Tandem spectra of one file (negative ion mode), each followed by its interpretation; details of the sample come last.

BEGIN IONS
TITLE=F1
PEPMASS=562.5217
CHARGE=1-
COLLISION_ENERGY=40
57.035 4 C3H5O-
235.207 15 C16H27O-
261.223 11 C18H29O-
263.240 2
264.235 4 C17H30NO-
265.255 22 C18H33O-
266.252 2
281.286 5 C19H37O-
282.281 13 C18H36NO-
283.265 10 C18H35O2-
296.259 2
308.296 69 C20H38NO-
308.339 2
309.245 3 C19H33O3-
324.292 8 C20H38NO2-
326.274 2
514.503 6
530.496 4 C35H64NO2- (loss of CH4O)
532.509 12
562.521 100 C36H68NO3- (precursor)
END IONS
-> Composition C36H68NO3-; not identified further. (p = 1.00). Observed at 981 s.

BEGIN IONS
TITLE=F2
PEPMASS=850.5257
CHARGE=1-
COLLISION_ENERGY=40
78.959 100 O3P-
82.017 12
96.970 13 H2O4P-
115.921 16
143.907 12
149.128 14
152.996 63 C3H6O5P-
168.042 14 C8H8O4-•
255.234 41 C16H31O2-
283.265 93 C18H35O2-
295.228 22 C18H31O3-
302.294 16
340.733 13
419.256 32
763.483 50
END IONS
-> Ion C46H77NO11P-, likely [M-H]- of C46H78NO11P; structure open. Class: Glycerophospholipids. (p = 0.91). Observed at 984 s.

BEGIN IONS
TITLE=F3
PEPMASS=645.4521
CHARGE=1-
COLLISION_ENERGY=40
78.959 72 O3P-
152.996 68 C3H6O5P-
253.218 73 C16H29O2-
255.234 100 C16H31O2-
448.362 41
END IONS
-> Lipid: PA 16:0_16:1 (C35H67O8P, [M-H]-). Observed at 1002 s.

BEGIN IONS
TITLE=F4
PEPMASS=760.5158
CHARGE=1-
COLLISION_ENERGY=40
78.959 43 O3P-
115.921 16
152.996 34 C3H6O5P-
220.744 12
255.234 100 C16H31O2-
281.250 33 C18H33O2-
302.297 57
385.916 16
391.226 30 C19H36O6P-
419.214 12
544.874 14
646.584 16
673.478 41
END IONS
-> Composition C40H75NO10P-; not identified further. Class: Glycerophospholipids. (p = 1.00). Observed at 992 s.

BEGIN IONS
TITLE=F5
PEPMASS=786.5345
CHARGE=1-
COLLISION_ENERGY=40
73.076 10
78.007 9
78.959 59 O3P-
117.922 11
152.996 45 C3H6O5P-
168.145 11
281.250 100 C18H33O2-
302.269 22
302.311 33
417.241 37
499.869 12
557.148 14
699.491 37
786.534 16 C42H77NO10P- (precursor)
END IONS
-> Ion C42H77NO10P-, likely [M-H]- of C42H78NO10P; structure open. Class: Glycerophospholipids. (p = 0.96). Observed at 993 s.

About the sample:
Organism: Mus musculus
Acquired on: Thermo Q Exactive HF hybrid Orbitrap
This injection: genotype: wild type; material: anterior cingulate cortex; strain: C57 (wild-type control for Shank3b); sample source: Anterior Cingulate Cortex; treatment: WT; chromatography: Reversed phase; Thermo Hypersil GOLD aQ (100 x 2.1mm,1.9um)
Title: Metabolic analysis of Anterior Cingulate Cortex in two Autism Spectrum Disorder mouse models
